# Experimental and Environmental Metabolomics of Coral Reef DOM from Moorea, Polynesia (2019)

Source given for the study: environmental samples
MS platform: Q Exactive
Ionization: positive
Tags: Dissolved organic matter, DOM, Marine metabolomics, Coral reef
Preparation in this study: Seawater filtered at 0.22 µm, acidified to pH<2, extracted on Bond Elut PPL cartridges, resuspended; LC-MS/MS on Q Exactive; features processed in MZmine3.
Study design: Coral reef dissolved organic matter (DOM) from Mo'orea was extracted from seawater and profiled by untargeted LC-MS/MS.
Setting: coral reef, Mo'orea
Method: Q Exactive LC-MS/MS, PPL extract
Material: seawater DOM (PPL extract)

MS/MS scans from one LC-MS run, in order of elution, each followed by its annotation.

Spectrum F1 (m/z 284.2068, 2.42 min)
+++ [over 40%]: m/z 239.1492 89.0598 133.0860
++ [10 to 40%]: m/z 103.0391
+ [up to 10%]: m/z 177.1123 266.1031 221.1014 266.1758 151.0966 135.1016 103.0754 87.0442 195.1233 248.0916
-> Assigned ions: 239.1492 C10H23O6+, 89.0598 C4H9O2+. Ion C12H30NO6+, likely [M+NH4]+ of C12H26O6; structure open. Likely class: Organooxygen compounds. Estimated probability 0.91.
Structure candidates for C12H26O6 [M+NH4]+, most likely first: 3,6,9,12,15-Pentaoxaheptadecan-1-ol, CCOCCOCCOCCOCCOCCO: 0.41; other: 0.59

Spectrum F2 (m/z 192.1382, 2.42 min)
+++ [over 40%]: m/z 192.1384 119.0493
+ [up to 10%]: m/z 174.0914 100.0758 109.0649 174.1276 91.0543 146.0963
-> The precursor loses C4H11N (diethylamine) to 119.0493. DEET, C12H17NO, [M+H]+, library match (level 2). SMILES CCN(CC)C(=O)c1cccc(C)c1. Belongs to Benzenoids / Benzene and substituted derivatives.

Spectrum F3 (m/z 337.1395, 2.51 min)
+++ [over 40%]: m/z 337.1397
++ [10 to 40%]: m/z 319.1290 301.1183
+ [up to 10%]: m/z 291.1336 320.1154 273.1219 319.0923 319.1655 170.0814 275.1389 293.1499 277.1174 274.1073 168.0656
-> Main product ions: 319.1290 C16H19N2O5+, 301.1183 C16H17N2O4+, 291.1336 C15H19N2O4+. Ion C16H21N2O6+, likely [M+H]+ of C16H20N2O6; structure open. Estimated probability 0.78.

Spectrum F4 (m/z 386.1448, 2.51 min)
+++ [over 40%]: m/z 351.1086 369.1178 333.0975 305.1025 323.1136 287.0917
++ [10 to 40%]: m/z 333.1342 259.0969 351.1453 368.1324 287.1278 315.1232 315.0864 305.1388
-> Fragments: 369.1178 C17H21O9+, 351.1086 C17H19O8+, 333.0975 C17H17O7+, 305.1025 C16H17O6+. Ion formula C17H24NO9+; adduct and structure open. Estimated probability 1.00.

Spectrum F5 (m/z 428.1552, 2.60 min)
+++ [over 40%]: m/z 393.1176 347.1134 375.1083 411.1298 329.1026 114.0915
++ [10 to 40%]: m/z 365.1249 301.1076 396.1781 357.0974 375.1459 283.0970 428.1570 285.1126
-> Fragment formulas: 411.1298 C19H23O10+, 393.1176 C19H21O9+, 375.1083 C19H19O8+, 365.1249 C18H21O8+, 347.1134 C18H19O7+, 329.1026 C18H17O6+. Ion formula C19H26NO10+; adduct and structure open. Estimated probability 0.99.

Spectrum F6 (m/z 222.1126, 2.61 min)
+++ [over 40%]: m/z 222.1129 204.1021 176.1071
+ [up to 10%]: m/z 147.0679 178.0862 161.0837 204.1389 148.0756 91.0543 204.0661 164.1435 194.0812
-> Fragments: 204.1021 C12H14NO2+, 178.0862 C10H12NO2+, 176.1071 C11H14NO+. Ion C12H16NO3+, likely [M+H]+ of C12H15NO3; structure open. Estimated probability 0.92.

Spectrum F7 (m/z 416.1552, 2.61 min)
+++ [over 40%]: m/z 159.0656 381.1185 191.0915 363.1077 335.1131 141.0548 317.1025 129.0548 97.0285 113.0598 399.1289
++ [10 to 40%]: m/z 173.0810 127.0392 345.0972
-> Assigned ions: 381.1185 C18H21O9+, 363.1077 C18H19O8+, 191.0915 C8H15O5+, 159.0656 C7H11O4+. Ion formula C18H26NO10+; adduct and structure open. Estimated probability 0.99.

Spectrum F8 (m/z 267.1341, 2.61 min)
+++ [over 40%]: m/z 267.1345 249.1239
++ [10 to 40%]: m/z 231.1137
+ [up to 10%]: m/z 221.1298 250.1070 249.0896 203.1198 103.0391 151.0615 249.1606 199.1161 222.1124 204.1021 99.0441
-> Fragment formulas: 250.1070 C13H16NO4+, 249.1239 C13H17N2O3+, 231.1137 C13H15N2O2+, 222.1124 C12H16NO3+, 204.1021 C12H14NO2+, 103.0391 C4H7O3+. Ion C13H19N2O4+, likely [M+H]+ of C13H18N2O4; structure open. Estimated probability 0.77.

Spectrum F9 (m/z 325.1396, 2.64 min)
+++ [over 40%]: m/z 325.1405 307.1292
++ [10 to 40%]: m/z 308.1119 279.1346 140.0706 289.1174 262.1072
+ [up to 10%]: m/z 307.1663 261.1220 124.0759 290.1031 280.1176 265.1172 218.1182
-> Fragment formulas: 307.1292 C15H19N2O5+, 290.1031 C15H16NO5+, 279.1346 C14H19N2O4+, 262.1072 C14H16NO4+, 140.0706 C7H10NO2+, 124.0759 C7H10NO+. Ion formula C15H21N2O6+; adduct and structure open. Estimated probability 0.99.

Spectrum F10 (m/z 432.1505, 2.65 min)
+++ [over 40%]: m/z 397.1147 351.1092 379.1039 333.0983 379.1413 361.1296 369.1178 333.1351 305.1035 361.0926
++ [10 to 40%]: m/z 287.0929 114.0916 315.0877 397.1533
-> Fragments: 397.1147 C18H21O10+, 379.1039 C18H19O9+, 369.1178 C17H21O9+, 333.0983 C17H17O7+. Ion formula C18H26NO11+; adduct and structure open. Estimated probability 0.95.

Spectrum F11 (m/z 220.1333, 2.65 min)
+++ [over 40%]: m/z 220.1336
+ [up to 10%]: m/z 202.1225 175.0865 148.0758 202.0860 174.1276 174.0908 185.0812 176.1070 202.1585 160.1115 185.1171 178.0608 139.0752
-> Main product ions: 202.1225 C13H16NO+, 176.1070 C11H14NO+, 174.1276 C12H16N+, 174.0908 C11H12NO+, 160.1115 C11H14N+, 148.0758 C9H10NO+. Ion formula C13H18NO2+; adduct and structure open. Estimated probability 0.94.
Structure candidates for C13H17NO2 [M+H]+, most likely first: 1-[4-(4-hydroxypiperidin-1-yl)phenyl]ethanone, CC(=O)c1ccc(N2CCC(O)CC2)cc1: 0.14; other: 0.86

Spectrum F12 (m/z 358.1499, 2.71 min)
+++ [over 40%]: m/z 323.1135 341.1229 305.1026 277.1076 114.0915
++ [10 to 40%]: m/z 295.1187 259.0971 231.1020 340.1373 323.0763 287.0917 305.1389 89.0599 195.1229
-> Fragments: 341.1229 C16H21O8+, 323.1135 C16H19O7+, 305.1026 C16H17O6+, 295.1187 C15H19O6+, 277.1076 C15H17O5+, 259.0971 C15H15O4+. Ion formula C16H24NO8+; adduct and structure open. Estimated probability 1.00.
